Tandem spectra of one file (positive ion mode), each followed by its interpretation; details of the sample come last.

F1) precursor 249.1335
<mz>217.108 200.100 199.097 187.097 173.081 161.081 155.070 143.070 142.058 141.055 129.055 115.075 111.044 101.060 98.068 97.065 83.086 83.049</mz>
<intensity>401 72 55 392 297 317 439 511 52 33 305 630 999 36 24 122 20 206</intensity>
<ion>"C10H17O5+ (loss of CH4O)" "" "C10H15O4+ (loss of CH6O2)" "C9H15O4+ (loss of C2H6O2)" "C8H13O4+ (loss of C3H8O2)" "C7H13O4+ (loss of C4H8O2)" "C8H11O3+ (loss of C3H10O3)" "C7H11O3+" "" "" "C6H9O3+" "C6H11O2+" "C6H7O2+" "" "" "C6H9O+" "" "C5H7O+"</ion>
Assignment: C11H21O6+; most likely C11H20O6 as [M+H]+. No structure assigned. tR 4.7 min.
Chance of each structure for C11H20O6 [M+H]+: 6-O-[2-(2-hydroxyethoxy)ethyl] 1-O-methyl hexanedioate, COC(=O)CCCCC(=O)OCCOCCO (in silico), p=0.13; O=C(O)CCCCCC(=O)OCCOCCO (in silico), p=0.04; none of these, p=0.83

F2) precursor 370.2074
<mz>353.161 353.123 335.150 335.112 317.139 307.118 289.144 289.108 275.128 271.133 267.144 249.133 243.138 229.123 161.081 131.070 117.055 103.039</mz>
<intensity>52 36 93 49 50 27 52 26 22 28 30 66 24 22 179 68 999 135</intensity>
<ion>"" "" "" "" "" "" "" "" "" "" "" "C11H21O6+" "" "" "C7H13O4+" "C6H11O3+" "C5H9O3+" "C4H7O3+"</ion>
Assignment: C15H32NO9+; most likely C15H28O9 as [M+NH4]+. No structure assigned. Likely class: Carboxylic acids and derivatives. tR 5.0 min.
Chance of each structure for C15H28O9 [M+NH4]+: COC(=O)CCOCCOCCOCCOCCOCC(=O)OC, p=0.09; COC(=O)COCCOCCOCCOCCOCCOC(C)=O, p=0.05; COC(=O)CCOCCOCCOCCOCCOCCC(=O)O, p=0.04; none of these, p=0.82

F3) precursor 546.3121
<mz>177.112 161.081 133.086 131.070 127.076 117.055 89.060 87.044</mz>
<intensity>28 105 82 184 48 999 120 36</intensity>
<ion>"" "C7H13O4+" "C6H13O3+" "C6H11O3+" "C7H11O2+" "C5H9O3+" "C4H9O2+" ""</ion>
Assignment: C23H48NO13+; most likely C23H44O13 as [M+NH4]+. No structure assigned. tR 5.7 min.
Chance of each structure for C23H44O13 [M+NH4]+: COC(=O)CCOCCOCCOCCOCCOCCOCCOCCOCCOCCC(=O)O, p=0.18; COC(=O)CCOCCOCCOCCOCCOCCOCCOCCOCCOCC(=O)OC, p=0.06; none of these, p=0.76

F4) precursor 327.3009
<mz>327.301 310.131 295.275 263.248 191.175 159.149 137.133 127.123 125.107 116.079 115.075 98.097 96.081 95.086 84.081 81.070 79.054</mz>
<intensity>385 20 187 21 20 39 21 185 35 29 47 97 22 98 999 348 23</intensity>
<ion>"precursor" "" "C18H35N2O+ (loss of CH4O)" "" "" "" "" "C7H15N2+" "" "" "C6H11O2+" "C6H12N+" "" "C7H11+" "C5H10N+" "C6H9+" ""</ion>
Assignment: C19H39N2O2+; most likely C19H38N2O2 as [M+H]+. No structure assigned. tR 4.9 min.

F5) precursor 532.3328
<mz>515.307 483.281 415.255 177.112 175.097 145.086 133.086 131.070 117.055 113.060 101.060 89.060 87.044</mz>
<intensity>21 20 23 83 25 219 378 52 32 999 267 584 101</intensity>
<ion>"" "" "" "C8H17O4+" "" "C7H13O3+" "C6H13O3+" "C6H11O3+" "" "C6H9O2+" "C5H9O2+" "C4H9O2+" "C4H7O2+"</ion>
Assignment: C23H50NO12+; most likely C23H46O12 as [M+NH4]+. No structure assigned. tR 5.4 min.
Chance of each structure for C23H46O12 [M+NH4]+: COC(=O)CCCOCCOCCOCCOCCOCCOCCOCCOCCOCCO (in silico), p=0.04; CCOC(=O)CCOCCOCCOCCOCCOCCOCCOCCOCCOCCO, p=0.04; OCCOCCOCCOCCOCCOCCOCCOCCOCCOCCOCC1CO1, p=0.03; none of these, p=0.89

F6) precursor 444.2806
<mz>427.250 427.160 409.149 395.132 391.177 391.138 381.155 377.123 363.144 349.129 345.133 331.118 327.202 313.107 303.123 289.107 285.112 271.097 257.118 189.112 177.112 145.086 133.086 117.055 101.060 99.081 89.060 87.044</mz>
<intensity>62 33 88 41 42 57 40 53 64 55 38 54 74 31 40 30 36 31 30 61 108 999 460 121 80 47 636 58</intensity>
<ion>"" "" "" "" "" "" "" "" "" "" "" "" "C14H31O8+" "" "" "" "" "" "" "C9H17O4+" "C8H17O4+" "C7H13O3+" "C6H13O3+" "C5H9O3+" "C5H9O2+" "C6H11O+" "C4H9O2+" "C4H7O2+"</ion>
Assignment: C19H42NO10+; most likely C19H38O10 as [M+NH4]+. No structure assigned. tR 5.4 min.
Chance of each structure for C19H38O10 [M+NH4]+: CCOC(=O)CCOCCOCCOCCOCCOCCOCCOCCO, p=0.23; OCCOCCOCCOCCOCCOCCOCCOCC1COCCO1 (in silico), p=0.06; none of these, p=0.71

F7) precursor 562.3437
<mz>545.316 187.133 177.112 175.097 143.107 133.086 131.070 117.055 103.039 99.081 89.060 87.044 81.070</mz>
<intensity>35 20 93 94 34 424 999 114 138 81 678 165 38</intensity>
<ion>"" "" "C8H17O4+" "C8H15O4+" "" "C6H13O3+" "C6H11O3+" "C5H9O3+" "C4H7O3+" "C6H11O+" "C4H9O2+" "C4H7O2+" ""</ion>
Assignment: C24H52NO13+; most likely C24H48O13 as [M+NH4]+. No structure assigned. Likely class: Carboxylic acids and derivatives. tR 5.2 min.
Chance of each structure for C24H48O13 [M+NH4]+: CCOC(=O)COCCOCCOCCOCCOCCOCCOCCOCCOCCOCCO (in silico), p=0.19; none of these, p=0.81

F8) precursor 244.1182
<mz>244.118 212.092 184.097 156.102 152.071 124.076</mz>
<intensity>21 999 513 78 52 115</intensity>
<ion>"precursor" "C10H14NO4+ (loss of CH4O)" "C9H14NO3+ (loss of C2H4O2)" "C8H14NO2+ (loss of C3H4O3)" "C8H10NO2+ (loss of C3H8O3)" "C7H10NO+"</ion>
Assignment: The ion is C11H18NO5+. tR 4.7 min.

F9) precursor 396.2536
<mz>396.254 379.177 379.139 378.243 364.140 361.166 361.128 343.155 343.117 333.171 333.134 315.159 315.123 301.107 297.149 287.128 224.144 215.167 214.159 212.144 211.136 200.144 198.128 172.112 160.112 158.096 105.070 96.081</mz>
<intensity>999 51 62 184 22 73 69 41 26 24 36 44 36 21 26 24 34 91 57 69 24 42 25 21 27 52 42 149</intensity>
<ion>"precursor" "" "" "C25H32NO2+ (loss of H2O)" "" "" "" "" "" "" "" "" "" "" "C19H21O3+ (loss of C6H13N)" "" "C16H18N+" "C15H21N+•" "C15H20N+" "C15H18N+" "C15H17N+•" "C14H18N+" "C14H16N+" "C12H14N+" "C11H14N+" "C11H12N+" "C8H9+" "C6H10N+"</ion>
Assignment: The ion is C25H34NO3+. tR 5.2 min.

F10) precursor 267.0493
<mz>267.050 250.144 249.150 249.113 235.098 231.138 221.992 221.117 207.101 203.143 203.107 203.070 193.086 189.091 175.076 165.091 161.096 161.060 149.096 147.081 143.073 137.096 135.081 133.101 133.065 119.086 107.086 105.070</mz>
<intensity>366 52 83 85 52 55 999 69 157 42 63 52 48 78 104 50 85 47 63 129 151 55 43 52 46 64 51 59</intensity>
<ion>"precursor" "" "" "" "" "" "C10H9BrN+ (loss of C2H7N)" "" "" "" "" "" "" "" "" "" "" "" "" "" "C10H9N+•" "" "" "C10H13+" "" "C9H11+" "C8H11+" "C8H9+"</ion>
Assignment: C12H16BrN2+; most likely C12H15BrN2 as [M+H]+. No structure assigned. Likely class: Indoles and derivatives. tR 5.0 min.

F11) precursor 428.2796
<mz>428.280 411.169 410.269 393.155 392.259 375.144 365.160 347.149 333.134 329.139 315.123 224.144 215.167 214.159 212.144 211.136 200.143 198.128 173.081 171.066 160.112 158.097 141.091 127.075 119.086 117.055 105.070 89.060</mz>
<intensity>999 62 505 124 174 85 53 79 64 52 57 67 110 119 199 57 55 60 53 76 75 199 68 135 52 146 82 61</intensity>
<ion>"precursor" "" "C26H36NO3+ (loss of H2O)" "" "C26H34NO2+ (loss of 2 H2O)" "" "" "" "" "" "" "C16H18N+" "C15H21N+•" "C15H20N+" "C15H18N+" "C15H17N+•" "C14H18N+" "C14H16N+" "C8H13O4+" "C8H11O4+" "C11H14N+" "C11H12N+" "C8H13O2+" "C7H11O2+" "C9H11+" "C5H9O3+" "C8H9+" ""</ion>
Assignment: Best ion formula, uncertain: C26H38NO4+. tR 5.2 min.

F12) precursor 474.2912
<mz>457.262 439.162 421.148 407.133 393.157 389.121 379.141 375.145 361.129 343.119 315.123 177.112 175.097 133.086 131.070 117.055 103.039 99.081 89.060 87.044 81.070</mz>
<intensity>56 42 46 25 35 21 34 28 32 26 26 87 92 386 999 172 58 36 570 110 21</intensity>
<ion>"" "" "" "" "" "" "" "" "" "" "" "C8H17O4+" "C8H15O4+" "C6H13O3+" "C6H11O3+" "C5H9O3+" "C4H7O3+" "" "C4H9O2+" "C4H7O2+" ""</ion>
Assignment: C20H44NO11+; most likely C20H40O11 as [M+NH4]+. No structure assigned. tR 4.9 min.
Chance of each structure for C20H40O11 [M+NH4]+: CCOC(=O)COCCOCCOCCOCCOCCOCCOCCOCCO (in silico), p=0.19; COC(=O)CCOCCOCCOCCOCCOCCOCCOCCOCCO, p=0.04; none of these, p=0.77

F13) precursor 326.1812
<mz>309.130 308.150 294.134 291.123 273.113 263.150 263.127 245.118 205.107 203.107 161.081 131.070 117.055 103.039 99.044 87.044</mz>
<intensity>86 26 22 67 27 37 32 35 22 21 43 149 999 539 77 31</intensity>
<ion>"" "" "" "" "" "" "" "" "" "" "C7H13O4+" "C6H11O3+" "C5H9O3+" "C4H7O3+" "C5H7O2+" ""</ion>
Assignment: C13H28NO8+; most likely C13H24O8 as [M+NH4]+. No structure assigned. Likely class: Carboxylic acids and derivatives. tR 4.8 min.
Chance of each structure for C13H24O8 [M+NH4]+: CCOC(=O)COCCOCCOCCOCC(=O)OC (in silico), p=0.07; COC(=O)CCOCCOCCOCCOCCC(=O)O, p=0.06; COC(=O)COCCOCCOCCOCCOCC=O, p=0.05; none of these, p=0.82

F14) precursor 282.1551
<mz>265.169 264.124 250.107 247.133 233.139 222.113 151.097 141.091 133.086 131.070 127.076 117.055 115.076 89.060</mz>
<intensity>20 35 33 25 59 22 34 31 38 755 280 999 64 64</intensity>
<ion>"" "" "" "" "" "" "" "" "" "C6H11O3+" "C7H11O2+" "C5H9O3+" "C6H11O2+" "C4H9O2+"</ion>
Assignment: C11H24NO7+; most likely C11H20O7 as [M+NH4]+. No structure assigned. tR 4.8 min.

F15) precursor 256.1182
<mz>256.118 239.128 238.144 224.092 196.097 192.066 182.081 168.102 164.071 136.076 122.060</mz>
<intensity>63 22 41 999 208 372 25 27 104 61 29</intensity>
<ion>"precursor" "" "" "C11H14NO4+ (loss of CH4O)" "C10H14NO3+ (loss of C2H4O2)" "C10H10NO3+ (loss of C2H8O2)" "" "" "C9H10NO2+ (loss of C3H8O3)" "C8H10NO+" ""</ion>
Assignment: C12H18NO5+; most likely C12H17NO5 as [M+H]+. No structure assigned. tR 4.6 min.
Chance of each structure for C12H17NO5 [M+H]+: COC(=O)CCC1(C)C=C(CC(=O)OC)NC1=O, p=0.08; COC(=O)C=C1CNC(=O)C1(C)CCC(=O)OC, p=0.06; COC(=O)CCC1C(=O)NC2(C)OC(=O)CC12C, p=0.04; none of these, p=0.82

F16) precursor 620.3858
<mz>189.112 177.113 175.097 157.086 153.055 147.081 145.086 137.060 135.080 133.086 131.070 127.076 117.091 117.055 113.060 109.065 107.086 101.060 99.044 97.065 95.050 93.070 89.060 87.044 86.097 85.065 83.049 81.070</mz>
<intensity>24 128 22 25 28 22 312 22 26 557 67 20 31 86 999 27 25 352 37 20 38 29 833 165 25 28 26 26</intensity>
<ion>"" "C8H17O4+" "" "" "" "" "C7H13O3+" "" "" "C6H13O3+" "C6H11O3+" "" "" "C5H9O3+" "C6H9O2+" "" "" "C5H9O2+" "" "" "" "" "C4H9O2+" "C4H7O2+" "" "" "" ""</ion>
Assignment: C27H58NO14+; most likely C27H54O14 as [M+NH4]+. No structure assigned. tR 5.7 min.
Chance of each structure for C27H54O14 [M+NH4]+: CCOC(=O)CCOCCOCCOCCOCCOCCOCCOCCOCCOCCOCCOCCO, p=0.16; OCCOCCOCCOCCOCCOCCOCCOCCOCCOCCOCCOCCOCC1CO1, p=0.04; none of these, p=0.80

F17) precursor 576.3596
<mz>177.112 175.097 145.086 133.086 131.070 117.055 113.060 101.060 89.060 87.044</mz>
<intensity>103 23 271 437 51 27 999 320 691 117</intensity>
<ion>"C8H17O4+" "" "C7H13O3+" "C6H13O3+" "C6H11O3+" "" "C6H9O2+" "C5H9O2+" "C4H9O2+" "C4H7O2+"</ion>
Assignment: C25H54NO13+; most likely C25H50O13 as [M+NH4]+. No structure assigned. tR 5.5 min.
Chance of each structure for C25H50O13 [M+NH4]+: COC(=O)CCCOCCOCCOCCOCCOCCOCCOCCOCCOCCOCCO (in silico), p=0.07; CCOC(=O)CCOCCOCCOCCOCCOCCOCCOCCOCCOCCOCCO, p=0.05; COCCOCCOCCOCCOCCOCCOCCOCCOCCOCCOCCC(=O)OC, p=0.03; none of these, p=0.85

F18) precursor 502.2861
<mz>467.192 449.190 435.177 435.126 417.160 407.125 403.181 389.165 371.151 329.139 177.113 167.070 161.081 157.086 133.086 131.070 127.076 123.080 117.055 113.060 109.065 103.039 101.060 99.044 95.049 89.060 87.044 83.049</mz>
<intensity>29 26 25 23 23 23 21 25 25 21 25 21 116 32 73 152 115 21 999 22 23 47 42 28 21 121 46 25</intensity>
<ion>"" "" "" "" "" "" "" "" "" "" "" "" "C7H13O4+" "" "C6H13O3+" "C6H11O3+" "C7H11O2+" "" "C5H9O3+" "" "" "C4H7O3+" "C5H9O2+" "" "" "C4H9O2+" "C4H7O2+" ""</ion>
Assignment: C21H44NO12+; most likely C21H40O12 as [M+NH4]+. No structure assigned. Likely class: Carboxylic acids and derivatives. tR 5.6 min.
Chance of each structure for C21H40O12 [M+NH4]+: COC(=O)CCOCCOCCOCCOCCOCCOCCOCCOCC(=O)OC, p=0.41; CC(=O)OCCOCCOCCOCCOCCOCCOCCOCCOCCC(=O)O, p=0.09; COC(=O)COCCOCCOCCOCCOCCOCCOCCOCCOC(C)=O, p=0.06; none of these, p=0.44

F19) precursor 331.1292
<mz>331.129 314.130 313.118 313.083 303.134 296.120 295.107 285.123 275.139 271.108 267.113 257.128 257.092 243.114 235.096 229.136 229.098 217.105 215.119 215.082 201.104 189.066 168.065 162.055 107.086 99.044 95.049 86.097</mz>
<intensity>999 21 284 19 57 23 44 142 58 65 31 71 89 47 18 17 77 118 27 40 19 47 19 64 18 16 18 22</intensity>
<ion>"precursor" "" "C17H17N2O4+ (loss of H2O)" "" "C16H19N2O4+ (loss of CO)" "" "C17H15N2O3+ (loss of 2 H2O)" "C16H17N2O3+ (loss of CH2O2)" "C15H19N2O3+ (loss of C2O2)" "C15H15N2O3+ (loss of C2H4O2)" "C16H15N2O2+ (loss of CH2O2 + H2O)" "C15H17N2O2+ (loss of C2H2O3)" "C14H13N2O3+ (loss of C3H6O2)" "C14H15N2O2+ (loss of C3H4O3)" "C13H15O4+ (loss of C4H4N2O)" "" "C13H13N2O2+" "" "" "C12H11N2O2+" "" "C10H9N2O2+" "C8H10NO3+" "C9H8NO2+" "C8H11+" "C5H7O2+" "C6H7O+" "C5H12N+"</ion>
Assignment: The ion is C17H19N2O5+. tR 5.0 min.

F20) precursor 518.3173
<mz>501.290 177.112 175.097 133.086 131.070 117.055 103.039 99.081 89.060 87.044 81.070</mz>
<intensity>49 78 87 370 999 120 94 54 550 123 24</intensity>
<ion>"C22H45O12+ (loss of NH3)" "C8H17O4+" "C8H15O4+" "C6H13O3+" "C6H11O3+" "C5H9O3+" "C4H7O3+" "C6H11O+" "C4H9O2+" "C4H7O2+" ""</ion>
Assignment: C22H48NO12+; most likely C22H44O12 as [M+NH4]+. No structure assigned. Likely class: Carboxylic acids and derivatives. tR 5.1 min.
Chance of each structure for C22H44O12 [M+NH4]+: CCOC(=O)COCCOCCOCCOCCOCCOCCOCCOCCOCCO (in silico), p=0.16; COC(=O)CCOCCOCCOCCOCCOCCOCCOCCOCCOCCO, p=0.04; none of these, p=0.80

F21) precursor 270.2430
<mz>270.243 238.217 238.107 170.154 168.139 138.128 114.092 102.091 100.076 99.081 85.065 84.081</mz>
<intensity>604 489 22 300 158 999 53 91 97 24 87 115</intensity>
<ion>"precursor" "C15H28NO+ (loss of CH4O)" "" "C10H20NO+" "C10H18NO+" "C9H16N+" "C6H12NO+" "C5H12NO+" "C5H10NO+" "" "C5H9O+" "C5H10N+"</ion>
Assignment: C16H32NO2+; most likely C16H31NO2 as [M+H]+. No structure assigned. tR 5.6 min.

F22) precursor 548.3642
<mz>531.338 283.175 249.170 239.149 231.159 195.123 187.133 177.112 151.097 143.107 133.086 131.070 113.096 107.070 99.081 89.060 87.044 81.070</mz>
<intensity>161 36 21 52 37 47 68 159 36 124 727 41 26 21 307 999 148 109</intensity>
<ion>"C24H51O12+ (loss of NH3)" "" "C12H25O5+" "" "" "" "" "C8H17O4+" "" "" "C6H13O3+" "C6H11O3+" "" "" "" "C4H9O2+" "C4H7O2+" ""</ion>
Assignment: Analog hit: undecaethylene glycol | OCCOCCOCCOCCOCCOCCOCCOCCOCCOCCOCCO | [M+NH4]+ | delta +28.0313 | +C2H4. That gives C24H50O12 ([M+NH4]+). The scaffold is a hypothesis. tR 5.1 min.

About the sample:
Source given for the study: Ocean Environmental Samples
MS platform: Q Exactive
Sample: method: Q Exactive
Title: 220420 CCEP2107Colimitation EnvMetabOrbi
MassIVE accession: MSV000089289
